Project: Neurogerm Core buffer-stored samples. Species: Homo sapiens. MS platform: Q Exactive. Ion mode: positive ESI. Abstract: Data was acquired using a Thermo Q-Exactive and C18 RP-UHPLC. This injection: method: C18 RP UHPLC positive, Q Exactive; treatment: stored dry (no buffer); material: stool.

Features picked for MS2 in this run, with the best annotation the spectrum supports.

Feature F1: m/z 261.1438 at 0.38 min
big peaks (over 25%): 84.0808 [C5H10N+], 86.0964 [C5H12N+]
mid-size peaks (5 to 25%): 129.1021 [C6H13N2O+], 130.0497 [C5H8NO3+], 148.0603 [C5H10NO4+], 261.1440 [precursor]
small peaks (up to 5%): 69.0701 [C5H9+], 70.0654 [C4H8N+], 72.0810 [C4H10N+], 84.0444 [C4H6NO+], 85.0284 [C4H5O2+], 85.0841, 87.0996, 101.1072, 102.0549 [C4H8NO2+], 130.0861 [C6H12NO2+], 143.1178 [C7H15N2O+], 144.1020, 147.0763 [C5H11N2O3+], 147.1126 [C6H15N2O2+], 171.1127 [C8H15N2O2+ loss of C3H6O3], 198.1123, 215.1392 [C10H19N2O3+ loss of CH2O2], 243.1340 [C11H19N2O4+ loss of H2O], 243.1699
-> [M+H]+ of Leu-Glu (C11H20N2O5); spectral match. CC(C)CC(N)C(=O)NC(CCC(=O)O)C(=O)O No standard was run, so an isomer is possible.

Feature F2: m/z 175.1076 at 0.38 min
big peaks (over 25%): 72.0810 [C4H10N+ valine immonium], 118.0861 [C5H12NO2+ from *NC(C(=O)O)C(C)C], 129.1021 [C6H13N2O+ loss of CH2O2]
mid-size peaks (5 to 25%): 70.0654 [C4H8N+], 84.0808 [C5H10N+ loss of C2H5NO3], 86.0964 [C5H12N+ loss of C2H3NO3], 87.0441 [C4H7O2+ loss of C3H8N2O], 125.0024, 130.1225
small peaks (up to 5%): 55.0546 [C4H7+], 56.9652, 57.0452, 60.0448, 60.0560, 60.0812, 71.0606, 73.0842, 86.0600, 87.0997, 88.0392, 98.0598 [C5H8NO+ loss of C2H7NO2], 104.0705 [C4H10NO2+ loss of C3H5NO], 106.9919, 112.0756, 115.0865 [C5H11N2O+ loss of C2H4O2], 116.0705 [C5H10NO2+ from *NC(C(=O)O)C(C)C], 117.0542, 128.0706 [C6H10NO2+ loss of CH5NO], 130.0864 [C6H12NO2+ loss of CH3NO], 130.1068, 134.0447, 148.1119, 156.0653, 157.0969 [C7H13N2O2+ loss of H2O], 158.0813, 175.1074 [precursor]
-> Gly-Val, C7H14N2O3, [M+H]+, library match (level 2). SMILES CC(C)C(NC(=O)CN)C(=O)O

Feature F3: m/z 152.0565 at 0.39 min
big peaks (over 25%): 152.0566 [precursor]
mid-size peaks (5 to 25%): 110.0348 [C4H4N3O+ loss of CH2N2]
small peaks (up to 5%): 79.0543, 105.0698, 107.0854, 109.0509 [C4H5N4+ loss of HNCO], 110.0598, 126.0552, 128.0192, 128.0453, 135.0299 [C5H3N4O+ loss of NH3], 135.0805, 136.0142
-> Ion formula C5H6N5O+; adduct and structure open. Class: Imidazopyrimidines.

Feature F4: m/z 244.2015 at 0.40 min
big peaks (over 25%): 100.0756 [C5H10NO+], 244.2017 [precursor]
mid-size peaks (5 to 25%): 84.0808 [C5H10N+], 114.0913 [C6H12NO+], 128.1069 [C7H14NO+], 227.1754 [C12H23N2O2+ loss of NH3]
small peaks (up to 5%): 70.0654, 72.0446, 72.0810, 84.0443, 86.0601, 86.0964, 101.0788, 112.0756, 113.0344, 114.0550, 116.0705, 129.1022, 130.0861, 145.1335, 171.1489, 181.1338, 198.1241, 199.1442, 226.1918
-> C12H26N3O2+; most likely C12H25N3O2 as [M+H]+. No structure assigned.
Candidates for C12H25N3O2 [M+H]+, with the chance of each: CCC(=O)NCCCCNCCCNC(C)=O (in silico) (0.17); CCC(=O)NCCCNCCCCNC(C)=O (in silico) (0.04); not listed (0.79)

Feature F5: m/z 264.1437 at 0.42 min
big peaks (over 25%): 84.0808 [C5H10N+], 86.0965 [C5H12N+], 122.0712, 130.0411 [C9H6O+•], 200.1280 [C10H18NO3+ loss of CH2O2 + H2O], 218.1386 [C10H20NO4+ loss of CH2O2], 228.1230 [C11H18NO4+ loss of 2 H2O], 246.1333 [C11H20NO5+ loss of H2O]
mid-size peaks (5 to 25%): 70.0654 [C4H8N+], 84.0443 [C4H6NO+], 87.0314, 88.0392 [C3H6NO2+], 108.0443 [C6H6NO+], 110.0711, 130.0860 [C6H12NO2+], 131.0576, 132.1018 [C6H14NO2+], 134.0967 [C9H12N+], 144.0477, 146.0272, 154.0496, 164.1067 [C10H14NO+], 182.1177 [C10H16NO2+ loss of CH6O4], 187.0298, 190.0711 [C7H12NO5+ loss of C4H10O], 201.1321, 229.1262, 247.1374, 264.1438 [precursor]
small peaks (up to 5%): 72.0810 [C4H10N+], 98.0963 [C6H12N+], 104.0528, 129.1022, 142.1225, 150.0579, 210.1121 [C11H16NO3+ loss of 3 H2O]
-> C11H22NO6+; most likely C11H21NO6 as [M+H]+. No structure assigned.
Candidates for C11H21NO6 [M+H]+, with the chance of each: CC(C)CC(NCC(=O)C(O)C(O)CO)C(=O)O (0.19); CC(C)CC(NCC1(O)OCC(O)C1O)C(=O)O (in silico) (0.06); not listed (0.75)

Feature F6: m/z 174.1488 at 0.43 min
big peaks (over 25%): 86.0965 [C5H12N+ loss of C4H8O2], 156.1383 [C9H18NO+ loss of H2O], 174.1488 [precursor]
mid-size peaks (5 to 25%): 60.0812 [C3H10N+], 71.0493 [C4H7O+], 72.0810 [C4H10N+], 87.0997, 100.0756 [C5H10NO+ loss of C4H10O], 103.1229, 157.1418
small peaks (up to 5%): 55.0547, 58.0655, 59.0733, 60.0448, 69.0701 [C5H9+], 70.0654, 73.0648, 84.0808, 87.0441, 88.0757, 114.0913, 115.0752, 118.0861, 128.0704, 129.1021, 148.1119, 150.0140, 151.9373, 156.0650
-> Ion formula C9H20NO2+; adduct and structure open.

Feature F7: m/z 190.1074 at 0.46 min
big peaks (over 25%): 84.0808 [C5H10N+], 85.0648 [C5H9O+], 86.0965 [C5H12N+], 102.0913 [C5H12NO+ loss of C3H4O3], 144.1019 [C7H14NO2+ loss of CH2O2], 148.0967 [C6H14NO3+ loss of C2H2O]
mid-size peaks (5 to 25%): 60.0448 [C2H6NO+], 70.0654 [C4H8N+], 72.0810 [C4H10N+], 73.0109, 116.0704 [C5H10NO2+ loss of C3H6O2], 120.0809, 128.9505, 130.0863 [C6H12NO2+ loss of C2H4O2], 144.1382, 146.9610, 167.9772, 172.0968 [C8H14NO3+ loss of H2O]
small peaks (up to 5%): 67.0545 [C5H7+], 69.0338, 84.0444, 86.0600, 87.0996, 93.0699 [C7H9+ loss of CH7NO4], 98.0599, 105.9628, 126.0913 [C7H12NO+ loss of CH2O2 + H2O], 129.1022, 130.0497 [C5H8NO3+ loss of C3H8O], 139.9823, 145.0314, 149.9612, 153.0908, 154.0862, 160.0759, 190.1065 [precursor]
-> Ion formula C8H16NO4+; adduct and structure open. Class: Carboxylic acids and derivatives.

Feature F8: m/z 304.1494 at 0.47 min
big peaks (over 25%): 86.0964 [C5H12N+], 143.1179 [C7H15N2O+], 157.1335 [C8H17N2O+], 174.1600 [C8H20N3O+]
mid-size peaks (5 to 25%): 70.0654 [C4H8N+], 72.0810 [C4H10N+], 84.0445 [C4H6NO+], 84.0808 [C5H10N+], 102.0547 [C4H8NO2+], 110.0711 [C5H8N3+], 118.0861 [C5H12NO2+], 129.1024 [C6H13N2O+], 140.1067 [C8H14NO+], 141.0659 [C6H9N2O2+], 159.0760 [C6H11N2O3+], 171.1127 [C8H15N2O2+], 185.1282 [C9H17N2O2+], 187.0714 [C7H11N2O4+], 200.1387 [C9H18N3O2+], 201.1228 [C9H17N2O3+], 251.1752, 286.2116
small peaks (up to 5%): 69.0702, 74.0601, 75.0554, 88.0393, 116.0704 [C5H10NO2+], 120.0659 [C4H10NO3+], 128.1069, 130.0864 [C6H12NO2+], 134.0447, 144.1216, 173.0434, 175.1078, 184.1444, 240.1339 [C11H18N3O3+ loss of CH2O2 + H2O]
-> C12H22N3O6+; most likely C12H21N3O6 as [M+H]+. No structure assigned.
Candidates for C12H21N3O6 [M+H]+, with the chance of each: Gly-Ile-Asp, CCC(C)C(NC(=O)CN)C(=O)NC(CC(=O)O)C(=O)O (0.10); Gly-Leu-Asp, CC(C)CC(NC(=O)CN)C(=O)NC(CC(=O)O)C(=O)O (0.06); not listed (0.84)

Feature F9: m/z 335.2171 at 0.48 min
big peaks (over 25%): 84.0808 [C5H10N+], 86.0965 [C5H12N+], 154.1227 [C9H16NO+], 187.1440 [C9H19N2O2+], 251.1752 [C14H23N2O2+ loss of CH8O4]
mid-size peaks (5 to 25%): 70.0654 [C4H8N+], 72.0811 [C4H10N+], 74.0603 [C3H8NO+], 129.1017 [C6H13N2O+], 156.1384 [C9H18NO+], 164.1069 [C10H14NO+], 173.1285 [C8H17N2O2+], 173.1646 [C9H21N2O+], 176.1071 [C11H14NO+], 188.1474, 201.1234 [C9H17N2O3+], 215.1387 [C10H19N2O3+], 252.1789, 263.1754 [C15H23N2O2+ loss of H8O4], 277.0852, 281.1852 [C15H25N2O3+ loss of 3 H2O], 299.1958 [C15H27N2O4+ loss of 2 H2O], 317.2067 [C15H29N2O5+ loss of H2O], 335.2178 [precursor]
small peaks (up to 5%): 101.0710, 104.0527, 116.0704 [C5H10NO2+], 150.0580, 159.0761, 166.0535, 181.1334, 194.1175, 203.1212, 215.1758, 217.0821, 231.0799
-> C15H31N2O6+; most likely C15H30N2O6 as [M+H]+. No structure assigned.
Candidates for C15H30N2O6 [M+H]+, with the chance of each: CCCC(=O)NCCCCCNCC(=O)C(O)C(O)C(O)CO (in silico) (0.11); not listed (0.89)

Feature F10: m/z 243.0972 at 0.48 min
big peaks (over 25%): 127.0501 [C5H7N2O2+ from *n1cc(C)c(=O)[nH]c1=O]
mid-size peaks (5 to 25%): 81.0336 [C5H5O+], 99.0440 [C5H7O2+], 117.0546 [C5H9O3+ from *C1CC(O)C(CO)O1], 121.0647, 164.9845
small peaks (up to 5%): 57.0339 [C3H5O+], 69.0337 [C4H5O+], 70.0654, 71.0493 [C4H7O+], 72.0810, 73.0287 [C3H5O2+], 84.0444 [C4H6NO+], 84.0809, 86.0599, 86.0965, 110.0239 [C5H4NO2+], 128.0540, 129.1021, 146.9739, 152.0700, 197.1286, 220.0030, 225.1232, 238.0137
-> [M+H]+ of Thymidine (C10H14N2O5); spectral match. Cc1cn(C2CC(O)C(CO)O2)c(=O)[nH]c1=O

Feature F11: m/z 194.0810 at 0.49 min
big peaks (over 25%): 135.0440 [C8H7O2+ loss of C2H5NO], 176.0706 [C10H10NO2+ loss of H2O], 194.0812 [precursor]
mid-size peaks (5 to 25%): 58.0656 [C3H8N+], 70.0654 [C4H8N+], 84.0808, 86.0965, 89.0596 [C4H9O2+], 132.0808 [C9H10N+ loss of CH2O3], 135.0800 [C9H11O+ loss of CHNO2], 138.0658, 149.0120, 153.0909, 170.9731, 177.0739, 177.0907
small peaks (up to 5%): 59.0494, 79.0541, 84.0443, 96.0441, 107.0488, 107.0856 [C8H11+ loss of C2HNO3], 110.0710, 116.0703, 117.0568, 120.0804, 121.0646 [C8H9O+ loss of C2H3NO2], 127.0700, 129.1020, 135.0915, 141.9701, 142.9784, 148.0758, 149.0600 [C9H9O2+ loss of CH3NO], 149.0959, 152.1071
-> C10H12NO3+; most likely C10H11NO3 as [M+H]+. No structure assigned.

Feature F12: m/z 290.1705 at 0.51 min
big peaks (over 25%): 84.0809 [C5H10N+], 86.0965 [C5H12N+], 143.1179 [C7H15N2O+], 173.1285 [C8H17N2O2+]
mid-size peaks (5 to 25%): 60.0448 [C2H6NO+], 70.0654 [C4H8N+], 72.0810 [C4H10N+], 74.0603 [C3H8NO+], 75.0556 [C2H7N2O+], 87.0553 [C3H7N2O+], 100.0756 [C5H10NO+], 116.0708 [C5H10NO2+], 118.0862 [C5H12NO2+], 120.0656 [C4H10NO3+], 128.0705 [C6H10NO2+], 128.1067 [C7H14NO+], 130.0866 [C6H12NO2+], 171.1130 [C8H15N2O2+], 173.0433, 174.1319, 187.1441 [C9H19N2O2+], 201.1233 [C9H17N2O3+ loss of C3H7NO2], 215.1387 [C10H19N2O3+ loss of C2H5NO2], 272.1599 [C12H22N3O4+ loss of H2O]
small peaks (up to 5%): 56.0500, 82.0654, 84.0445, 85.0843, 87.0999, 102.0548 [C4H8NO2+], 110.0710, 120.0808, 129.0741, 129.1021, 146.0813 [C6H12NO3+], 271.2007
-> C12H24N3O5+; most likely C12H23N3O5 as [M+H]+. No structure assigned.
Candidates for C12H23N3O5 [M+H]+, with the chance of each: Gly-Thr-Ile, CCC(C)C(NC(=O)C(NC(=O)CN)C(C)O)C(=O)O (0.08); Ser-Ala-Ile, CCC(C)C(NC(=O)C(C)NC(=O)C(N)CO)C(=O)O (0.04); Gly-Ile-Thr, CCC(C)C(NC(=O)CN)C(=O)NC(C(=O)O)C(C)O (0.04); not listed (0.84)

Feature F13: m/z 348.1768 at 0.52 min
big peaks (over 25%): 70.0654 [C4H8N+], 84.0809 [C5H10N+], 86.0965 [C5H12N+], 130.0413 [C9H6O+•], 173.1285 [C8H17N2O2+], 200.1394 [C9H18N3O2+], 201.1237 [C9H17N2O3+]
mid-size peaks (5 to 25%): 56.0500 [C3H6N+], 60.0448 [C2H6NO+], 72.0811 [C4H10N+], 74.0602 [C3H8NO+], 84.0446 [C4H6NO+], 87.0552 [C3H7N2O+], 87.0998, 102.0550 [C4H8NO2+], 104.0527, 110.0711 [C5H8N3+], 116.0705 [C5H10NO2+], 120.0652 [C4H10NO3+], 120.0803 [C8H10N+], 129.1021 [C6H13N2O+], 130.0502 [C5H8NO3+], 130.0863 [C6H12NO2+], 140.0700 [C7H10NO2+], 141.1022 [C7H13N2O+], 143.1179 [C7H15N2O+], 148.0603 [C5H10NO4+], 155.1179 [C8H15N2O+], 183.1125 [C9H15N2O2+], 185.1648 [C10H21N2O+], 186.1673, 201.1423, 203.1025 [C8H15N2O4+], 217.1185 [C9H17N2O4+], 228.1337 [C10H18N3O3+], 229.1185 [C10H17N2O4+]
-> C14H26N3O7+; most likely C14H25N3O7 as [M+H]+. No structure assigned.
Candidates for C14H25N3O7 [M+H]+, with the chance of each: Leu-Ser-Glu, CC(C)CC(N)C(=O)NC(CO)C(=O)NC(CCC(=O)O)C(=O)O (0.14); not listed (0.86)

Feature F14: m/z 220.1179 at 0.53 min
big peaks (over 25%): 90.0549 [C3H8NO2+], 202.1072 [C9H16NO4+ loss of H2O], 220.1178 [precursor]
mid-size peaks (5 to 25%): 60.0448, 72.0446 [C3H6NO+], 85.0648 [C5H9O+], 86.0964 [C5H12N+], 98.0236 [C4H4NO2+], 103.0753 [C5H11O2+ from *C(O)C(C)(C)CO], 116.0341 [C4H6NO3+ from *C(=O)NCCC(=O)O], 124.0756 [C7H10NO+ loss of C2H8O4], 132.1018, 142.0862 [C7H12NO2+ loss of C2H6O3], 173.1284, 184.0967 [C9H14NO3+ loss of 2 H2O]
small peaks (up to 5%): 57.0703 [C4H9+], 59.0495 [C3H7O+], 67.0545 [C5H7+], 69.0701 [C5H9+], 70.0289 [C3H4NO+], 73.0286 [C3H5O2+], 87.0804 [C5H11O+], 91.0582, 95.0491 [C6H7O+], 100.0392 [C4H6NO2+], 113.0596 [C6H9O2+], 133.1053, 156.1019 [C8H14NO2+ loss of CH2O2 + H2O], 160.0968 [C7H14NO3+ from *CNC(=O)C(O)C(C)(C)CO], 166.0862 [C9H12NO2+ loss of 3 H2O], 174.1123 [C8H16NO3+ loss of CH2O2], 174.1313, 185.1000, 203.1107
-> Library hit: pantothenic acid; C9H17NO5; [M+H]+; N(CCC(=O)O)C(=O)C(O)C(C)(C)CO.

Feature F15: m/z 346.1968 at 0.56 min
big peaks (over 25%): 72.0810 [C4H10N+], 86.0965 [C5H12N+], 130.0411 [C9H6O+•], 185.1648 [C10H21N2O+]
mid-size peaks (5 to 25%): 60.0449 [C2H6NO+], 70.0654 [C4H8N+], 84.0808 [C5H10N+], 105.0657 [C3H9N2O2+], 110.0713 [C5H8N3+], 116.0705 [C5H10NO2+], 129.1022 [C6H13N2O+], 156.0769 [C6H10N3O2+], 185.9758, 200.1396 [C9H18N3O2+], 201.9712, 213.1594 [C11H21N2O2+], 216.0976 [C8H14N3O4+], 229.9667, 234.9504, 271.9584, 300.9613
small peaks (up to 5%): 74.0602, 84.0443, 130.0863, 136.0756, 186.1674, 216.9402, 219.9822, 230.9563, 233.1135, 246.9688, 248.0489, 252.9604, 258.9508, 272.9655, 300.1544
-> C15H28N3O6+; most likely C15H27N3O6 as [M+H]+. No structure assigned.

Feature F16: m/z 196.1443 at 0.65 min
big peaks (over 25%): 95.0603 [C5H7N2+], 112.0868 [C5H10N3+ loss of C5H8O], 196.1445 [precursor]
mid-size peaks (5 to 25%): 178.1338 [C10H16N3+ loss of H2O]
small peaks (up to 5%): 57.0703, 84.0810, 85.0648, 96.0635, 104.9827, 113.0903, 132.9775, 150.9882
-> C10H18N3O+; most likely C10H17N3O as [M+H]+. No structure assigned.

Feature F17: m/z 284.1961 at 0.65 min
big peaks (over 25%): 107.0603 [C6H7N2+], 124.0868 [C6H10N3+], 125.0709 [C6H9N2O+], 142.0975 [C6H12N3O+], 248.1754 [C14H22N3O+ loss of 2 H2O], 266.1859 [C14H24N3O2+ loss of H2O], 284.1962 [precursor]
mid-size peaks (5 to 25%): 81.0448 [C4H5N2+], 95.0603 [C5H7N2+], 267.1897
small peaks (up to 5%): 70.0655, 72.0810, 84.0808, 86.0963, 97.1011, 126.0745, 142.1221, 249.0865, 249.1799
-> C14H26N3O3+; most likely C14H25N3O3 as [M+H]+. No structure assigned.
Candidates for C14H25N3O3 [M+H]+, with the chance of each: CCCCCC(O)CC(=O)NC(CO)Cc1cnc[nH]1 (in silico) (0.07); CCC(O)CCCCC(=O)NC(CO)Cc1cnc[nH]1 (in silico) (0.03); O=C(CCCCCCCO)NC(CO)Cc1cnc[nH]1 (in silico) (0.03); not listed (0.87)

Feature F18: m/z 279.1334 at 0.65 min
big peaks (over 25%): 116.0706 [C5H10NO2+ from *N1CCCC1C(=O)O], 136.0757 [C8H10NO+ tyrosine immonium]
mid-size peaks (5 to 25%): 70.0654 [C4H8N+ pyrrolinium (proline/pyrrolidine immonium)], 72.0810 [C4H10N+], 84.0809 [C5H10N+], 86.0964 [C5H12N+], 119.0491 [C8H7O+], 149.0234 [C8H5O3+], 190.1227, 279.1335 [precursor]
small peaks (up to 5%): 57.0704, 81.0338, 91.0541 [C7H7+ benzyl/tropylium], 114.0552 [C5H8NO2+ from *N1CCCC1C(=O)O], 117.0738, 121.0648 [C8H9O+], 129.1019, 137.0790, 147.0443 [C9H7O2+], 150.0915, 158.0276, 191.1268, 200.9182, 216.1022, 218.9300, 219.0572, 228.9129, 234.1126 [C13H16NO3+ loss of CH3NO], 261.1960, 262.1080 [C14H16NO4+ loss of NH3], 275.0346
-> [M+H]+ of tyrosyl-proline (C14H18N2O4); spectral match. NC(Cc1ccc(O)cc1)C(=O)N1CCCC1C(=O)O
